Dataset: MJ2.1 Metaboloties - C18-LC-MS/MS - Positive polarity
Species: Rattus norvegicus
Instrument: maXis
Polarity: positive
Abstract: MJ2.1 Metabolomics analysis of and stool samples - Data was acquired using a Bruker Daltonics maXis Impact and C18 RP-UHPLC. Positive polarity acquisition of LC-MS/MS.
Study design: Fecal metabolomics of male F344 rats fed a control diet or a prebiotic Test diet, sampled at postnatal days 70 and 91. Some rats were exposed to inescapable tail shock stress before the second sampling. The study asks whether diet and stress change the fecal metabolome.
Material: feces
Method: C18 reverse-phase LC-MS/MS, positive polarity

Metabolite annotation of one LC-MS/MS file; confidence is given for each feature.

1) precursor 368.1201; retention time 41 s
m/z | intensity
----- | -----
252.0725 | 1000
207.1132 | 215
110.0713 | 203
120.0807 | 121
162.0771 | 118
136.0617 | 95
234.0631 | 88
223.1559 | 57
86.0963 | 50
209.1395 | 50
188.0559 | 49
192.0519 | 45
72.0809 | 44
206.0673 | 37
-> C14H18N5O7+; most likely C14H17N5O7 as [M+H]+. No structure assigned. Likely class: Purine nucleosides. Confidence 0.95.
Assigned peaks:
m/z 72.0809 C4H10N+
m/z 86.0963 C5H12N+
m/z 110.0713 C5H8N3+
m/z 120.0807 C8H10N+
m/z 136.0617 C5H6N5+
m/z 162.0771 C7H8N5+
m/z 192.0519 C7H6N5O2+
m/z 207.1132 C11H15N2O2+
m/z 252.0725 C9H10N5O4+
Structure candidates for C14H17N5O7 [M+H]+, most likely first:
0.21 O=C(O)CC(Nc1ncnc2c1ncn2C1CC(O)C(CO)O1)C(=O)O (in silico)
0.79 other

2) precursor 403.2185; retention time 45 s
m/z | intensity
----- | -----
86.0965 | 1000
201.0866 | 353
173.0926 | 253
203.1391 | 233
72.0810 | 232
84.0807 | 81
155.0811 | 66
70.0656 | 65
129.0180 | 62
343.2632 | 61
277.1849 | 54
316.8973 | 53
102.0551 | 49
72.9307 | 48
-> C17H31N4O7+; most likely C17H30N4O7 as [M+H]+. No structure assigned. Confidence 0.97.
Assigned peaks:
m/z 70.0656 C4H8N+
m/z 72.0810 C4H10N+
m/z 84.0807 C5H10N+
m/z 86.0965 C5H12N+
m/z 102.0551 C4H8NO2+
m/z 129.0180 C5H5O4+
m/z 155.0811 C7H11N2O2+
m/z 173.0926 C7H13N2O3+
m/z 201.0866 C8H13N2O4+
m/z 203.1391 C9H19N2O3+

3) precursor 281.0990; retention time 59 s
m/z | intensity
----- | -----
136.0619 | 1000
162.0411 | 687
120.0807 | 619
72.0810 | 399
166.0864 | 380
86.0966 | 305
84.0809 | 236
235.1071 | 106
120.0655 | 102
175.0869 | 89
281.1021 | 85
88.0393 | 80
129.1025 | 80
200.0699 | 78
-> C10H13N6O4+; most likely C10H12N6O4 as [M+H]+. No structure assigned. Confidence 0.97.
Assigned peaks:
m/z 72.0810 C4H10N+
m/z 84.0809 C5H10N+
m/z 88.0393 C3H6NO2+
m/z 120.0655 C4H10NO3+
m/z 136.0619 C5H6N5+
m/z 162.0411 C6H4N5O+
m/z 281.1021 C10H13N6O4+ (precursor)
Structure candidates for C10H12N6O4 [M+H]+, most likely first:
0.47 3-hydroxy-2-(7H-purin-6-ylcarbamoylamino)butanoic acid, CC(O)C(NC(=O)Nc1ncnc2nc[nH]c12)C(=O)O
0.53 other

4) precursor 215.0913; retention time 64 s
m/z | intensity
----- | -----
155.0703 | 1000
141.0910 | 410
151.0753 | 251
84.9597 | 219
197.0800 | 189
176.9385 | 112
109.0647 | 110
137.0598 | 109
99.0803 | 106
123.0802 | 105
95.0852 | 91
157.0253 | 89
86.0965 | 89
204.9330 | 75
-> C10H15O5+; most likely C10H14O5 as [M+H]+. No structure assigned. Confidence 0.82.
Assigned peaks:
m/z 95.0852 C7H11+
m/z 99.0803 C6H11O+
m/z 109.0647 C7H9O+
m/z 123.0802 C8H11O+ loss of C2H4O4
m/z 137.0598 C8H9O2+ loss of C2H6O3
m/z 141.0910 C8H13O2+ loss of C2H2O3
m/z 151.0753 C9H11O2+ loss of CH2O2 + H2O
m/z 155.0703 C8H11O3+ loss of C2H4O2
m/z 197.0800 C10H13O4+ loss of H2O

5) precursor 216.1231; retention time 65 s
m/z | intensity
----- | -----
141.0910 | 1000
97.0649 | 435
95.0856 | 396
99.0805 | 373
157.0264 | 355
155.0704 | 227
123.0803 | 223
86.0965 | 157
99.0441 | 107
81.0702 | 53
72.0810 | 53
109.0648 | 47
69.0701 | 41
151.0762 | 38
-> C10H18NO4+; most likely C10H17NO4 as [M+H]+. No structure assigned. Likely class: Carboxylic acids and derivatives. Confidence 0.93.
Assigned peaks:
m/z 69.0701 C5H9+
m/z 72.0810 C4H10N+
m/z 81.0702 C6H9+
m/z 86.0965 C5H12N+
m/z 95.0856 C7H11+
m/z 97.0649 C6H9O+
m/z 99.0441 C5H7O2+
m/z 99.0805 C6H11O+
m/z 109.0648 C7H9O+
m/z 123.0803 C8H11O+ loss of C2H7NO3
m/z 141.0910 C8H13O2+ loss of C2H5NO2
m/z 155.0704 C8H11O3+ loss of C2H7NO
Structure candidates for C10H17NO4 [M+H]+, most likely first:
0.08 2-[3-(oxan-2-yl)propanoylamino]acetic acid, O=C(O)CNC(=O)CCC1CCCCO1
0.92 other

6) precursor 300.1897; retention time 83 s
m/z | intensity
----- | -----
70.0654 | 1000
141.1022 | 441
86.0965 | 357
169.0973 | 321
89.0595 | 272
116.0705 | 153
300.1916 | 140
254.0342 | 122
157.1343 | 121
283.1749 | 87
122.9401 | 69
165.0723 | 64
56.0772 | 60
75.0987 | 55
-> C14H26N3O4+; most likely C14H25N3O4 as [M+H]+. No structure assigned. Confidence 0.97.
Assigned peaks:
m/z 70.0654 C4H8N+
m/z 86.0965 C5H12N+
m/z 116.0705 C5H10NO2+
m/z 141.1022 C7H13N2O+
m/z 157.1343 C8H17N2O+
m/z 169.0973 C8H13N2O2+
m/z 300.1916 C14H26N3O4+ (precursor)
Structure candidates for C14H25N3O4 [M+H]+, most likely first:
0.21 Ala-Ile-Pro, CCC(C)C(NC(=O)C(C)N)C(=O)N1CCCC1C(=O)O
0.07 Ala-Leu-Pro, CC(C)CC(NC(=O)C(C)N)C(=O)N1CCCC1C(=O)O
0.72 other

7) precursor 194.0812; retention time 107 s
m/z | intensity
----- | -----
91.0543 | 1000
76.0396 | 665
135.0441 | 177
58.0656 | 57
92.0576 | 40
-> Phenylacetylglycine, O=C(O)CNC(=O)Cc1ccccc1; C10H11NO3, [M+H]+. No standard was run. Likely class: Carboxylic acids and derivatives. Confidence 0.93.
Assigned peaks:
m/z 58.0656 C3H8N+
m/z 76.0396 C2H6NO2+
m/z 91.0543 C7H7+ benzyl/tropylium
m/z 135.0441 C8H7O2+ loss of C2H5NO
Structure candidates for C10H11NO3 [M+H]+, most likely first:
0.93 Phenylacetylglycine, O=C(O)CNC(=O)Cc1ccccc1
0.07 other

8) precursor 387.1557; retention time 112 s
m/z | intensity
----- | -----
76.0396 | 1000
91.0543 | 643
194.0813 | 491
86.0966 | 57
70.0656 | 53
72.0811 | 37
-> Composition C20H23N2O6+; not identified further. Likely class: Carboxylic acids and derivatives. Confidence 0.98.
Assigned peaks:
m/z 70.0656 C4H8N+
m/z 76.0396 C2H6NO2+
m/z 86.0966 C5H12N+
m/z 91.0543 C7H7+
m/z 194.0813 C10H12NO3+
Structure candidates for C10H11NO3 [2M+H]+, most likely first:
0.30 Phenylacetylglycine, O=C(O)CNC(=O)Cc1ccccc1
0.70 other

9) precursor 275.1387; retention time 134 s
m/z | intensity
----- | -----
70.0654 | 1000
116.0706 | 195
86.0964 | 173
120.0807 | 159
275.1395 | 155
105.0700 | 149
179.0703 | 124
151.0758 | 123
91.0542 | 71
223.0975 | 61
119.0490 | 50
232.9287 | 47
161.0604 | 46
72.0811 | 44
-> Composition C15H19N2O3+; not identified further. Likely class: Carboxylic acids and derivatives. Confidence 1.00.
Assigned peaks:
m/z 70.0654 C4H8N+
m/z 72.0811 C4H10N+
m/z 86.0964 C5H12N+
m/z 91.0542 C7H7+
m/z 105.0700 C8H9+
m/z 116.0706 C5H10NO2+
m/z 119.0490 C8H7O+
m/z 120.0807 C8H10N+
m/z 151.0758 C9H11O2+
m/z 161.0604 C10H9O2+
m/z 179.0703 C10H11O3+ loss of C5H8N2
m/z 275.1395 C15H19N2O3+ (precursor)

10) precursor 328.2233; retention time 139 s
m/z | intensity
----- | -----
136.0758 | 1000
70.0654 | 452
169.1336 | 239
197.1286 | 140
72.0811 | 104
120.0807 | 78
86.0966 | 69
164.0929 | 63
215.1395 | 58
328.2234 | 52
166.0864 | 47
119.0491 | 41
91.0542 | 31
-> C16H30N3O4+; most likely C16H29N3O4 as [M+H]+. No structure assigned. Confidence 0.97.
Assigned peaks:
m/z 70.0654 C4H8N+
m/z 72.0811 C4H10N+
m/z 86.0966 C5H12N+
m/z 119.0491 C8H7O+
m/z 120.0807 C8H10N+
m/z 136.0758 C8H10NO+
m/z 166.0864 C9H12NO2+
m/z 169.1336 C9H17N2O+
m/z 197.1286 C10H17N2O2+
m/z 215.1395 C10H19N2O3+
m/z 328.2234 C16H30N3O4+ (precursor)
Structure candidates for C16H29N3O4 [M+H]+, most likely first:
0.08 Pro-Val-Ile, CCC(C)C(NC(=O)C(NC(=O)C1CCCN1)C(C)C)C(=O)O
0.05 Diprotin B, CC(C)CC(NC(=O)C1CCCN1C(=O)C(N)C(C)C)C(=O)O
0.87 other

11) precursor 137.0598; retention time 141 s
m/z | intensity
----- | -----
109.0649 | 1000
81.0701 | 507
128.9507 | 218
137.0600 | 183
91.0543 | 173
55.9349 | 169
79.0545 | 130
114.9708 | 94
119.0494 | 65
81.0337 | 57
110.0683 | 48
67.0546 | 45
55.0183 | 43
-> Composition C8H9O2+; not identified further. Confidence 1.00.
Assigned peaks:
m/z 55.0183 C3H3O+ loss of C5H6O
m/z 67.0546 C5H7+ loss of C3H2O2
m/z 79.0545 C6H7+ loss of C2H2O2
m/z 81.0337 C5H5O+ loss of C3H4O
m/z 81.0701 C6H9+ loss of C2O2
m/z 91.0543 C7H7+ loss of CH2O2
m/z 109.0649 C7H9O+ loss of CO
m/z 119.0494 C8H7O+ loss of H2O
m/z 137.0600 C8H9O2+ (precursor)

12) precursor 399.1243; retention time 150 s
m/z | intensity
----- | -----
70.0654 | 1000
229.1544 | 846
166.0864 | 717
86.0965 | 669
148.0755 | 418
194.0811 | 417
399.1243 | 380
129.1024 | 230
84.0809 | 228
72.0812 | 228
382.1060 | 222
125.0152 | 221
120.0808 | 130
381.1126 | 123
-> Formula C13H22N2O12 ([M+H]+), rings plus double bonds: 4. No structure assigned.
Assigned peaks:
m/z 70.0654 C4H8N+
m/z 72.0812 C4H10N+
m/z 84.0809 C5H10N+
m/z 86.0965 C5H12N+
m/z 120.0808 C8H10N+
m/z 129.1024 C6H13N2O+
m/z 148.0755 C9H10NO+
m/z 166.0864 C9H12NO2+
m/z 194.0811 C10H12NO3+
m/z 381.1126 C13H21N2O11+ loss of H2O
m/z 399.1243 C13H23N2O12+ (precursor)

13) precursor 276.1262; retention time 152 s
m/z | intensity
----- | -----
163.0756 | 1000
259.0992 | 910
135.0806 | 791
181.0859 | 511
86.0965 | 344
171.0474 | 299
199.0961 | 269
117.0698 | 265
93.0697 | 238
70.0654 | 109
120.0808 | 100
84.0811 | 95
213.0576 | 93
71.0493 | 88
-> Composition C12H22NO4S+; not identified further. Confidence 0.99.
Assigned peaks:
m/z 71.0493 C4H7O+
m/z 93.0697 C7H9+
m/z 117.0698 C9H9+
m/z 135.0806 C9H11O+
m/z 163.0756 C10H11O2+
m/z 171.0474 C8H11O2S+
m/z 181.0859 C10H13O3+ loss of C2H9NOS
m/z 199.0961 C10H15O4+ loss of C2H7NS
m/z 213.0576 C10H13O3S+ loss of C2H9NO
m/z 259.0992 C12H19O4S+ loss of NH3

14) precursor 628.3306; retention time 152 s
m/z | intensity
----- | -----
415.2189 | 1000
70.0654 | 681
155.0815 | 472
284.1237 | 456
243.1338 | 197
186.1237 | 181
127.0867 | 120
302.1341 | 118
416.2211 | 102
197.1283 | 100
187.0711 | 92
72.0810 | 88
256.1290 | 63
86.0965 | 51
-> C27H46N7O10+; most likely C27H45N7O10 as [M+H]+. No structure assigned. Likely class: Carboxylic acids and derivatives. Confidence 0.93.
Assigned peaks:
m/z 70.0654 C4H8N+
m/z 72.0810 C4H10N+
m/z 86.0965 C5H12N+
m/z 127.0867 C6H11N2O+
m/z 155.0815 C7H11N2O2+
m/z 186.1237 C8H16N3O2+
m/z 187.0711 C7H11N2O4+
m/z 197.1283 C10H17N2O2+
m/z 243.1338 C11H19N2O4+
m/z 256.1290 C11H18N3O4+
m/z 284.1237 C12H18N3O5+
m/z 302.1341 C12H20N3O6+
m/z 415.2189 C18H31N4O7+

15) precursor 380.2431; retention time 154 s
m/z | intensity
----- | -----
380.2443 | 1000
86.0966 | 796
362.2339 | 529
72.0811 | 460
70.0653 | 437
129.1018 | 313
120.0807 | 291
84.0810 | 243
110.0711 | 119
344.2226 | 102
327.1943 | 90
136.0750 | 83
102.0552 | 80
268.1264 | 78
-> Level 4: C21H34NO5+.
Assigned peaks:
m/z 70.0653 C4H8N+
m/z 72.0811 C4H10N+
m/z 84.0810 C5H10N+
m/z 86.0966 C5H12N+
m/z 102.0552 C4H8NO2+
m/z 120.0807 C8H10N+
m/z 136.0750 C8H10NO+
m/z 327.1943 C21H27O3+ loss of 2 H2O + NH3
m/z 344.2226 C21H30NO3+ loss of 2 H2O
m/z 362.2339 C21H32NO4+ loss of H2O
m/z 380.2443 C21H34NO5+ (precursor)

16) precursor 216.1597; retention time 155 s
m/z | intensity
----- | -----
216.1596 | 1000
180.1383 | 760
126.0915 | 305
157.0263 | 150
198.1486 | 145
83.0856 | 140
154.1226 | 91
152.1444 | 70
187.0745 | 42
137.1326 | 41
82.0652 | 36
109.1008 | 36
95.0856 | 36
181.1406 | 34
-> Composition C11H22NO3+; not identified further. Confidence 1.00.
Assigned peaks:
m/z 82.0652 C5H8N+
m/z 83.0856 C6H11+
m/z 95.0856 C7H11+
m/z 109.1008 C8H13+
m/z 126.0915 C7H12NO+ loss of C4H10O2
m/z 137.1326 C10H17+ loss of CH5NO3
m/z 154.1226 C9H16NO+ loss of C2H6O2
m/z 180.1383 C11H18NO+ loss of 2 H2O
m/z 198.1486 C11H20NO2+ loss of H2O
m/z 216.1596 C11H22NO3+ (precursor)

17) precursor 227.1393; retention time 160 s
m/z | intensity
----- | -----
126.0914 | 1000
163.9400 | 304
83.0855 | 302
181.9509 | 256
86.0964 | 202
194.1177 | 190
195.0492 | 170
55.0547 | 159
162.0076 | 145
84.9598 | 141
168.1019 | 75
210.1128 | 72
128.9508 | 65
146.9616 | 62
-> Composition C11H19N2O3+; not identified further. Confidence 0.99.
Assigned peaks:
m/z 55.0547 C4H7+
m/z 83.0855 C6H11+
m/z 86.0964 C5H12N+
m/z 126.0914 C7H12NO+
m/z 168.1019 C9H14NO2+ loss of C2H5NO
m/z 210.1128 C11H16NO3+ loss of NH3

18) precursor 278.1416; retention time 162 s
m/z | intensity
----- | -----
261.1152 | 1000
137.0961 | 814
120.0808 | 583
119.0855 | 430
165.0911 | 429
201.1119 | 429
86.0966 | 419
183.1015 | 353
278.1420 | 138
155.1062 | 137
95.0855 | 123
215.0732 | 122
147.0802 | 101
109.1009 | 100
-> Composition C12H24NO4S+; not identified further. Confidence 0.99.
Assigned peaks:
m/z 95.0855 C7H11+
m/z 109.1009 C8H13+
m/z 119.0855 C9H11+
m/z 137.0961 C9H13O+
m/z 147.0802 C10H11O+
m/z 155.1062 C9H15O2+
m/z 165.0911 C10H13O2+
m/z 183.1015 C10H15O3+ loss of C2H9NOS
m/z 201.1119 C10H17O4+ loss of C2H7NS
m/z 215.0732 C10H15O3S+ loss of C2H9NO
m/z 261.1152 C12H21O4S+ loss of NH3
m/z 278.1420 C12H24NO4S+ (precursor)

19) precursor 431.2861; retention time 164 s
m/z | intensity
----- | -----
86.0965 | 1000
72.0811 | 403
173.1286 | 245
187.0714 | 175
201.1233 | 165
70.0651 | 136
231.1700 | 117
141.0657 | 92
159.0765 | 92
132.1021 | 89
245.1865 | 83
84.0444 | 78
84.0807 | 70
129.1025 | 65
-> C20H39N4O6+; most likely C20H38N4O6 as [M+H]+. No structure assigned. Confidence 0.94.
Assigned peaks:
m/z 70.0651 C4H8N+
m/z 72.0811 C4H10N+
m/z 84.0444 C4H6NO+
m/z 84.0807 C5H10N+
m/z 86.0965 C5H12N+
m/z 129.1025 C6H13N2O+
m/z 132.1021 C6H14NO2+
m/z 141.0657 C6H9N2O2+
m/z 159.0765 C6H11N2O3+
m/z 173.1286 C8H17N2O2+
m/z 187.0714 C7H11N2O4+
m/z 201.1233 C9H17N2O3+
m/z 231.1700 C11H23N2O3+
m/z 245.1865 C12H25N2O3+

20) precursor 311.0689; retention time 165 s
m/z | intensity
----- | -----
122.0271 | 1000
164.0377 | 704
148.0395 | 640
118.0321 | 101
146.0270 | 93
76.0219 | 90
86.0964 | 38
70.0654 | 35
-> C13H15N2O5S+; most likely C13H14N2O5S as [M+H]+. No structure assigned. Likely class: Carboxylic acids and derivatives. Confidence 0.98.
Assigned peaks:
m/z 76.0219 C2H6NS+
m/z 118.0321 C4H8NOS+
m/z 122.0271 C3H8NO2S+
m/z 146.0270 C5H8NO2S+
m/z 148.0395 C8H6NO2+
m/z 164.0377 C5H10NO3S+
